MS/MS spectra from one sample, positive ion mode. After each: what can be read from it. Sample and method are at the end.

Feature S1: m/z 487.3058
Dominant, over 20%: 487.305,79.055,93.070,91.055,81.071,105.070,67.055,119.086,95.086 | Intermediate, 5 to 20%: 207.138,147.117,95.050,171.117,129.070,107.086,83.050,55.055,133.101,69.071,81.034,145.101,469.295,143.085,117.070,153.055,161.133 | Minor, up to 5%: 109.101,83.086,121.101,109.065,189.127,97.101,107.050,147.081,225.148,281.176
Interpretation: Ion formula C29H43O6+; adduct and structure open. (p = 0.95). Energy setting: 27.5.
Peak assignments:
- 487.305 precursor
- 469.295 C29H41O5+ (H2O lost)
- 225.148 C13H21O3+
- 207.138 C13H19O2+
- 189.127 C13H17O+
- 171.117 C13H15+
- 161.133 C12H17+
- 153.055 C8H9O3+
- 147.117 C11H15+
- 147.081 C10H11O+
- 145.101 C11H13+
- 143.085 C11H11+
- 133.101 C10H13+
- 129.070 C10H9+
- 121.101 C9H13+
- 119.086 C9H11+
- 117.070 C9H9+
- 109.101 C8H13+
- 109.065 C7H9O+
- 107.086 C8H11+
- 107.050 C7H7O+
- 105.070 C8H9+
- 97.101 C7H13+
- 95.086 C7H11+
- 95.050 C6H7O+
- 93.070 C7H9+
- 91.055 C7H7+
- 83.086 C6H11+
- 83.050 C5H7O+
- 81.071 C6H9+
- 81.034 C5H5O+
- 79.055 C6H7+
- 69.071 C5H9+
- 67.055 C5H7+
- 55.055 C4H7+

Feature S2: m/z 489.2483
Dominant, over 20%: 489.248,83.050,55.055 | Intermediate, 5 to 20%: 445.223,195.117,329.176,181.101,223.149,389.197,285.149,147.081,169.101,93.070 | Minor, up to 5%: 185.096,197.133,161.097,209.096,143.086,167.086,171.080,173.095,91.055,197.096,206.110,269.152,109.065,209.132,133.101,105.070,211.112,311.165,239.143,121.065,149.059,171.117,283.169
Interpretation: Ion formula C27H37O8+; adduct and structure open. (p = 0.98). Energy setting: 27.5.
Peak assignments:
- 489.248 precursor
- 445.223 C25H33O7+ (C2H4O lost)
- 389.197 C22H29O6+ (C5H8O2 lost)
- 329.176 C20H25O4+ (C7H12O4 lost)
- 311.165 C20H23O3+ (C7H14O5 lost)
- 285.149 C18H21O3+
- 283.169 C19H23O2+
- 239.143 C17H19O+
- 223.149 C17H19+
- 211.112 C15H15O+
- 209.096 C15H13O+
- 197.133 C15H17+
- 197.096 C14H13O+
- 195.117 C15H15+
- 185.096 C13H13O+
- 181.101 C14H13+
- 173.095 C12H13O+
- 171.117 C13H15+
- 171.080 C12H11O+
- 169.101 C13H13+
- 167.086 C13H11+
- 161.097 C11H13O+
- 147.081 C10H11O+
- 143.086 C11H11+
- 133.101 C10H13+
- 121.065 C8H9O+
- 109.065 C7H9O+
- 105.070 C8H9+
- 93.070 C7H9+
- 91.055 C7H7+
- 83.050 C5H7O+
- 55.055 C4H7+

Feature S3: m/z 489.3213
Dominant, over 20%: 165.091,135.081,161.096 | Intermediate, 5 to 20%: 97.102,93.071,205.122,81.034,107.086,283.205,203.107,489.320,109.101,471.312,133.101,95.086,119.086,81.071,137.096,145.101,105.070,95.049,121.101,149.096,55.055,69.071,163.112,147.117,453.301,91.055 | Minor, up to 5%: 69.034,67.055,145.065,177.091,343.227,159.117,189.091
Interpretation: Ion formula C29H45O6+; adduct and structure open. (p = 0.98). Energy setting: 27.5.
Peak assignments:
- 489.320 precursor
- 471.312 C29H43O5+ (H2O lost)
- 453.301 C29H41O4+ (2 H2O lost)
- 343.227 C22H31O3+ (C7H14O3 lost)
- 283.205 C20H27O+
- 205.122 C13H17O2+
- 203.107 C13H15O2+
- 177.091 C11H13O2+
- 165.091 C10H13O2+
- 163.112 C11H15O+
- 161.096 C11H13O+
- 159.117 C12H15+
- 149.096 C10H13O+
- 147.117 C11H15+
- 145.101 C11H13+
- 145.065 C10H9O+
- 137.096 C9H13O+
- 135.081 C9H11O+
- 133.101 C10H13+
- 121.101 C9H13+
- 119.086 C9H11+
- 109.101 C8H13+
- 107.086 C8H11+
- 105.070 C8H9+
- 97.102 C7H13+
- 95.086 C7H11+
- 95.049 C6H7O+
- 93.071 C7H9+
- 91.055 C7H7+
- 81.071 C6H9+
- 81.034 C5H5O+
- 69.071 C5H9+
- 69.034 C4H5O+
- 67.055 C5H7+
- 55.055 C4H7+

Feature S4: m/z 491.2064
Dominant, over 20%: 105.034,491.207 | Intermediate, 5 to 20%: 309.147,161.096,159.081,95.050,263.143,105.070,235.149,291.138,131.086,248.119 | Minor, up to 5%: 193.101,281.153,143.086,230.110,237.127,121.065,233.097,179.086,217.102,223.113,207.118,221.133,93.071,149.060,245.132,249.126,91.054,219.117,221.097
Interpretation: Ion formula C29H31O7+; adduct and structure open. (p = 0.95). Energy setting: 27.5.
Peak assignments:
- 491.207 precursor
- 291.138 C20H19O2+
- 281.153 C19H21O2+
- 263.143 C19H19O+
- 235.149 C18H19+
- 193.101 C15H13+
- 161.096 C11H13O+
- 159.081 C11H11O+
- 131.086 C10H11+
- 105.070 C8H9+
- 105.034 C7H5O+
- 95.050 C6H7O+

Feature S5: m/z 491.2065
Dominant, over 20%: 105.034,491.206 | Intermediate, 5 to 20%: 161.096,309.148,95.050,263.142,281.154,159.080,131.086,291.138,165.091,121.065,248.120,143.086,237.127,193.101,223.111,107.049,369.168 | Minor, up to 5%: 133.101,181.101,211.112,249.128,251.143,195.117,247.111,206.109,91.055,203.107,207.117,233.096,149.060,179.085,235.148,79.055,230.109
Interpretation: Ion formula C29H31O7+; adduct and structure open. (p = 0.95). Energy setting: 27.5.
Peak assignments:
- 491.206 precursor
- 309.148 C20H21O3+ (C9H10O4 lost)
- 291.138 C20H19O2+
- 281.154 C19H21O2+
- 263.142 C19H19O+
- 251.143 C18H19O+
- 249.128 C18H17O+
- 247.111 C18H15O+
- 237.127 C17H17O+
- 223.111 C16H15O+
- 211.112 C15H15O+
- 207.117 C16H15+
- 203.107 C13H15O2+
- 195.117 C15H15+
- 193.101 C15H13+
- 181.101 C14H13+
- 165.091 C10H13O2+
- 161.096 C11H13O+
- 159.080 C11H11O+
- 143.086 C11H11+
- 133.101 C10H13+
- 131.086 C10H11+
- 121.065 C8H9O+
- 107.049 C7H7O+
- 105.034 C7H5O+
- 95.050 C6H7O+
- 91.055 C7H7+

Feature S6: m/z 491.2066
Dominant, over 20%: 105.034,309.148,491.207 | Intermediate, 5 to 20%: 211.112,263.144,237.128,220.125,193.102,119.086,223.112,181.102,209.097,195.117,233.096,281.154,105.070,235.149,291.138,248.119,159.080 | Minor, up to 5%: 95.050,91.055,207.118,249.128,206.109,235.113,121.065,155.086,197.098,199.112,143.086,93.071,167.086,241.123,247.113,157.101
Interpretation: Ion formula C29H31O7+; adduct and structure open. (p = 0.95). Energy setting: 27.5.
Peak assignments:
- 491.207 precursor
- 291.138 C20H19O2+
- 281.154 C19H21O2+
- 263.144 C19H19O+
- 237.128 C17H17O+
- 235.149 C18H19+
- 233.096 C17H13O+
- 223.112 C16H15O+
- 211.112 C15H15O+
- 209.097 C15H13O+
- 195.117 C15H15+
- 193.102 C15H13+
- 181.102 C14H13+
- 159.080 C11H11O+
- 119.086 C9H11+
- 105.070 C8H9+
- 105.034 C7H5O+
- 95.050 C6H7O+
- 91.055 C7H7+

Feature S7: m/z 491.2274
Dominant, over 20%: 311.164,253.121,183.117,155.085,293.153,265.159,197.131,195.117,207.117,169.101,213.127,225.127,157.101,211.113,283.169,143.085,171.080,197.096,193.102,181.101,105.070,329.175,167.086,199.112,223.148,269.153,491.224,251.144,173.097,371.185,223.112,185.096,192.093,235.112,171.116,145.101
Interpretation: Ion formula C26H35O9+; adduct and structure open. (p = 0.97). Energy setting: 27.5.
Peak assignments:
- 491.224 precursor
- 371.185 C22H27O5+ (C4H8O4 lost)
- 329.175 C20H25O4+ (C6H10O5 lost)
- 311.164 C20H23O3+ (C6H12O6 lost)
- 293.153 C20H21O2+ (C6H14O7 lost)
- 283.169 C19H23O2+
- 269.153 C18H21O2+
- 265.159 C19H21O+
- 251.144 C18H19O+
- 235.112 C17H15O+
- 225.127 C16H17O+
- 223.148 C17H19+
- 223.112 C16H15O+
- 213.127 C15H17O+
- 211.113 C15H15O+
- 207.117 C16H15+
- 199.112 C14H15O+
- 197.096 C14H13O+
- 195.117 C15H15+
- 193.102 C15H13+
- 192.093 C15H12+•
- 185.096 C13H13O+
- 183.117 C14H15+
- 181.101 C14H13+
- 173.097 C12H13O+
- 171.116 C13H15+
- 171.080 C12H11O+
- 169.101 C13H13+
- 167.086 C13H11+
- 157.101 C12H13+
- 155.085 C12H11+
- 145.101 C11H13+
- 143.085 C11H11+
- 105.070 C8H9+

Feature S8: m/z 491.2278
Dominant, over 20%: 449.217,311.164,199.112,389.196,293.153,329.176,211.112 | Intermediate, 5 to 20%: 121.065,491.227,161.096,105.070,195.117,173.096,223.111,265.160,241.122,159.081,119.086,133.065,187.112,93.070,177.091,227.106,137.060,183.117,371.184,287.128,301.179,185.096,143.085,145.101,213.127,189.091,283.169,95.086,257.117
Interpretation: Ion formula C26H35O9+; adduct and structure open. (p = 0.99). Energy setting: 27.5.
Peak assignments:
- 491.227 precursor
- 449.217 C24H33O8+ (C2H2O lost)
- 389.196 C22H29O6+ (C4H6O3 lost)
- 329.176 C20H25O4+ (C6H10O5 lost)
- 311.164 C20H23O3+ (C6H12O6 lost)
- 301.179 C19H25O3+ (C7H10O6 lost)
- 293.153 C20H21O2+ (C6H14O7 lost)
- 287.128 C17H19O4+
- 283.169 C19H23O2+
- 265.160 C19H21O+
- 257.117 C16H17O3+
- 241.122 C16H17O2+
- 227.106 C15H15O2+
- 223.111 C16H15O+
- 213.127 C15H17O+
- 211.112 C15H15O+
- 199.112 C14H15O+
- 195.117 C15H15+
- 189.091 C12H13O2+
- 187.112 C13H15O+
- 185.096 C13H13O+
- 183.117 C14H15+
- 177.091 C11H13O2+
- 173.096 C12H13O+
- 161.096 C11H13O+
- 159.081 C11H11O+
- 145.101 C11H13+
- 143.085 C11H11+
- 137.060 C8H9O2+
- 133.065 C9H9O+
- 121.065 C8H9O+
- 119.086 C9H11+
- 105.070 C8H9+
- 95.086 C7H11+
- 93.070 C7H9+
Ranked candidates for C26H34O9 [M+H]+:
- CC(=O)OC1C(=O)C(C)=CC23OC2(CC(C)C3OC(C)=O)C(=O)C(C)C(OC(C)=O)C2C1C2(C)C 0.07
- CC(=O)OC1C(C)=CC23OC2(CC(C)C3=O)C(=O)C(C)C(OC(C)=O)C2C(C1OC(C)=O)C2(C)C 0.03
- other 0.90

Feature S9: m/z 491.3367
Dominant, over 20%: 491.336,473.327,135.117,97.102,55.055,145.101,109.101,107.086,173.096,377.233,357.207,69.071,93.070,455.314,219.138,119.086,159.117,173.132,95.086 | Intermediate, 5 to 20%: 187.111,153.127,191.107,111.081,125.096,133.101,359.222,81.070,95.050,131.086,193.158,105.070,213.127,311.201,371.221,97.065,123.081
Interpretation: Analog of Ergosta-7,24(28)-dien-6-one, 2,3,14,20,22-pentahydroxy-, (2beta,3beta,5beta,22R)- (C=C(CC(O)C(C)(O)C1CCC2(O)C3=CC(=O)C4CC(O)C(O)CC4(C)C3CCC12C)C(C)C); mass difference +14.0157, +CH2. Ion C29H47O6+, neutral C29H46O6. Reads as one more CH2 (methylated form or homolog). Treat the relationship as a lead only. Energy setting: 27.5.
Peak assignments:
- 491.336 precursor
- 473.327 C29H45O5+ (H2O lost)
- 377.233 C22H33O5+ (C7H14O lost)
- 219.138 C14H19O2+
- 193.158 C13H21O+
- 191.107 C12H15O2+
- 187.111 C13H15O+
- 173.132 C13H17+
- 173.096 C12H13O+
- 159.117 C12H15+
- 153.127 C10H17O+
- 145.101 C11H13+
- 135.117 C10H15+
- 133.101 C10H13+
- 131.086 C10H11+
- 125.096 C8H13O+
- 123.081 C8H11O+
- 119.086 C9H11+
- 111.081 C7H11O+
- 109.101 C8H13+
- 107.086 C8H11+
- 105.070 C8H9+
- 97.102 C7H13+
- 97.065 C6H9O+
- 95.086 C7H11+
- 95.050 C6H7O+
- 93.070 C7H9+
- 81.070 C6H9+
- 69.071 C5H9+
- 55.055 C4H7+

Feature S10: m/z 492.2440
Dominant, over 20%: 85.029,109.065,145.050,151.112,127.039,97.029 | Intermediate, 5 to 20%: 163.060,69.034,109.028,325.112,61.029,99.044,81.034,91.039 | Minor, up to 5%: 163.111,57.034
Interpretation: C22H38NO11+; most likely C22H34O11 as [M+NH4]+. No structure assigned. (p = 0.99). Energy setting: 27.5.
Peak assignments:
- 163.111 C11H15O+
- 163.060 C6H11O5+
- 151.112 C10H15O+
- 145.050 C6H9O4+
- 127.039 C6H7O3+
- 109.065 C7H9O+
- 109.028 C6H5O2+
- 99.044 C5H7O2+
- 97.029 C5H5O2+
- 91.039 C3H7O3+
- 85.029 C4H5O2+
- 81.034 C5H5O+
- 69.034 C4H5O+
- 61.029 C2H5O2+

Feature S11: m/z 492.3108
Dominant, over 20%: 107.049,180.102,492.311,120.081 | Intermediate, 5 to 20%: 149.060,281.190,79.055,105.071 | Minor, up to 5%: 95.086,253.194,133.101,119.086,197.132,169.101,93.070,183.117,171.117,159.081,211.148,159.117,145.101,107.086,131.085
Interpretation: Ion formula C31H42NO4+; adduct and structure open. (p = 0.91). Energy setting: 27.5.
Peak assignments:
- 492.311 precursor
- 281.190 C20H25O+
- 180.102 C10H14NO2+
- 149.060 C9H9O2+
- 133.101 C10H13+
- 120.081 C8H10N+
- 107.049 C7H7O+
- 105.071 C8H9+
- 95.086 C7H11+
- 79.055 C6H7+

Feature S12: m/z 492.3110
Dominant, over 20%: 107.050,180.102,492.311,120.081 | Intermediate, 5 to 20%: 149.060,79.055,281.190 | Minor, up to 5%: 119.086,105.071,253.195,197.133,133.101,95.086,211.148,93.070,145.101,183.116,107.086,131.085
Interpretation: Ion formula C31H42NO4+; adduct and structure open. (p = 0.91). Energy setting: 27.5.
Peak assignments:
- 492.311 precursor
- 281.190 C20H25O+
- 253.195 C19H25+
- 197.133 C15H17+
- 180.102 C10H14NO2+
- 149.060 C9H9O2+
- 120.081 C8H10N+
- 119.086 C9H11+
- 107.050 C7H7O+
- 105.071 C8H9+
- 79.055 C6H7+

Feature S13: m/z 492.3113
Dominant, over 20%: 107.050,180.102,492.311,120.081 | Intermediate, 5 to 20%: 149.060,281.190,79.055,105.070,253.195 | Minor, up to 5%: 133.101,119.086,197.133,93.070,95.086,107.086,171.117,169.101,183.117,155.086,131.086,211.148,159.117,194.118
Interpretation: Ion formula C31H42NO4+; adduct and structure open. (p = 0.91). Energy setting: 27.5.
Peak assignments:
- 492.311 precursor
- 281.190 C20H25O+
- 253.195 C19H25+
- 180.102 C10H14NO2+
- 149.060 C9H9O2+
- 133.101 C10H13+
- 120.081 C8H10N+
- 107.050 C7H7O+
- 105.070 C8H9+
- 79.055 C6H7+

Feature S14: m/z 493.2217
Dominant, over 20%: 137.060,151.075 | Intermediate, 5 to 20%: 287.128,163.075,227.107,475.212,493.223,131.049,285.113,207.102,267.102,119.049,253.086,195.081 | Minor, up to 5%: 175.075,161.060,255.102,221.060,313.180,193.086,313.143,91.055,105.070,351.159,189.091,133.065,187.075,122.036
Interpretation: Ion formula probably C29H33O7+. (p = 0.81). Energy setting: 27.5.
Peak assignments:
- 493.223 precursor
- 475.212 C29H31O6+ (H2O lost)
- 313.180 C20H25O3+ (C9H8O4 lost)
- 287.128 C17H19O4+
- 285.113 C17H17O4+
- 267.102 C17H15O3+
- 255.102 C16H15O3+
- 253.086 C16H13O3+
- 227.107 C15H15O2+
- 221.060 C15H9O2+
- 207.102 C12H15O3+
- 195.081 C14H11O+
- 175.075 C11H11O2+
- 163.075 C10H11O2+
- 161.060 C10H9O2+
- 151.075 C9H11O2+
- 137.060 C8H9O2+
- 131.049 C9H7O+
- 119.049 C8H7O+

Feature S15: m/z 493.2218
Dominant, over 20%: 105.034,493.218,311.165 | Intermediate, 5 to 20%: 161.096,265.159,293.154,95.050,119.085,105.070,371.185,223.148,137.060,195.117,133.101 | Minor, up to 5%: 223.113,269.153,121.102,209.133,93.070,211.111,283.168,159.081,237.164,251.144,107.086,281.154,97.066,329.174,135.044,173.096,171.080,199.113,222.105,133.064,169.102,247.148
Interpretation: Ion formula C29H33O7+; adduct and structure open. (p = 0.98). Energy setting: 27.5.
Peak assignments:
- 493.218 precursor
- 371.185 C22H27O5+ (C7H6O2 lost)
- 311.165 C20H23O3+ (C9H10O4 lost)
- 293.154 C20H21O2+
- 265.159 C19H21O+
- 223.148 C17H19+
- 195.117 C15H15+
- 161.096 C11H13O+
- 137.060 C8H9O2+
- 133.101 C10H13+
- 119.085 C9H11+
- 105.070 C8H9+
- 105.034 C7H5O+
- 95.050 C6H7O+

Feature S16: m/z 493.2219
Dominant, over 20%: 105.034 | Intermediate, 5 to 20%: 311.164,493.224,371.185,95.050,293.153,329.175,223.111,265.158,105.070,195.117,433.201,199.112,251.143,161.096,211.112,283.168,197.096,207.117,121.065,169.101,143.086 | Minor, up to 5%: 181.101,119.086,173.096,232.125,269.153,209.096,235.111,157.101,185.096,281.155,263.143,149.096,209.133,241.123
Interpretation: Ion formula C29H33O7+; adduct and structure open. (p = 0.98). Energy setting: 27.5.
Peak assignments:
- 493.224 precursor
- 433.201 C27H29O5+ (C2H4O2 lost)
- 371.185 C22H27O5+ (C7H6O2 lost)
- 329.175 C20H25O4+ (C9H8O3 lost)
- 311.164 C20H23O3+ (C9H10O4 lost)
- 293.153 C20H21O2+
- 269.153 C18H21O2+
- 265.158 C19H21O+
- 263.143 C19H19O+
- 251.143 C18H19O+
- 241.123 C16H17O2+
- 223.111 C16H15O+
- 211.112 C15H15O+
- 209.133 C16H17+
- 209.096 C15H13O+
- 207.117 C16H15+
- 199.112 C14H15O+
- 197.096 C14H13O+
- 195.117 C15H15+
- 185.096 C13H13O+
- 181.101 C14H13+
- 173.096 C12H13O+
- 169.101 C13H13+
- 161.096 C11H13O+
- 157.101 C12H13+
- 149.096 C10H13O+
- 143.086 C11H11+
- 121.065 C8H9O+
- 119.086 C9H11+
- 105.070 C8H9+
- 105.034 C7H5O+
- 95.050 C6H7O+

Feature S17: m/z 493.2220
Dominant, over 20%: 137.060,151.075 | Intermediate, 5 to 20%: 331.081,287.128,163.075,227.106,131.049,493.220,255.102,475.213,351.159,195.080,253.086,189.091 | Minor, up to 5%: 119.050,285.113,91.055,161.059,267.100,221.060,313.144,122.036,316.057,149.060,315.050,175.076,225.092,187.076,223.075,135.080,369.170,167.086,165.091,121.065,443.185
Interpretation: Ion formula probably C29H33O7+. (p = 0.81). Energy setting: 27.5.
Peak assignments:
- 493.220 precursor
- 475.213 C29H31O6+ (H2O lost)
- 351.159 C22H23O4+ (C7H10O3 lost)
- 331.081 C17H15O7+ (C12H18 lost)
- 287.128 C17H19O4+
- 285.113 C17H17O4+
- 255.102 C16H15O3+
- 253.086 C16H13O3+
- 227.106 C15H15O2+
- 221.060 C15H9O2+
- 195.080 C14H11O+
- 189.091 C12H13O2+
- 163.075 C10H11O2+
- 161.059 C10H9O2+
- 151.075 C9H11O2+
- 137.060 C8H9O2+
- 131.049 C9H7O+
- 119.050 C8H7O+
- 91.055 C7H7+

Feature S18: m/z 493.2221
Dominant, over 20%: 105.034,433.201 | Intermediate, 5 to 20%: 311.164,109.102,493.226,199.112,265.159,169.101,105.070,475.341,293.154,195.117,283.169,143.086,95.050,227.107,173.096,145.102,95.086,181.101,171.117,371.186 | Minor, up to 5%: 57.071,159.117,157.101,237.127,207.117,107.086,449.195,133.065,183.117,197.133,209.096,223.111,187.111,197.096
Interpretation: Ion formula C29H33O7+; adduct and structure open. (p = 0.98). Energy setting: 27.5.
Peak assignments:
- 493.226 precursor
- 449.195 C27H29O6+ (C2H4O lost)
- 433.201 C27H29O5+ (C2H4O2 lost)
- 371.186 C22H27O5+ (C7H6O2 lost)
- 311.164 C20H23O3+ (C9H10O4 lost)
- 293.154 C20H21O2+
- 283.169 C19H23O2+
- 265.159 C19H21O+
- 237.127 C17H17O+
- 227.107 C15H15O2+
- 223.111 C16H15O+
- 209.096 C15H13O+
- 207.117 C16H15+
- 199.112 C14H15O+
- 197.133 C15H17+
- 197.096 C14H13O+
- 195.117 C15H15+
- 187.111 C13H15O+
- 183.117 C14H15+
- 181.101 C14H13+
- 173.096 C12H13O+
- 171.117 C13H15+
- 169.101 C13H13+
- 159.117 C12H15+
- 157.101 C12H13+
- 145.102 C11H13+
- 143.086 C11H11+
- 133.065 C9H9O+
- 109.102 C8H13+
- 107.086 C8H11+
- 105.070 C8H9+
- 105.034 C7H5O+
- 95.086 C7H11+
- 95.050 C6H7O+
- 57.071 C4H9+

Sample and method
Source given for the study: Taxus wallichiana var. chinensis
MS platform: Q Exactive
Data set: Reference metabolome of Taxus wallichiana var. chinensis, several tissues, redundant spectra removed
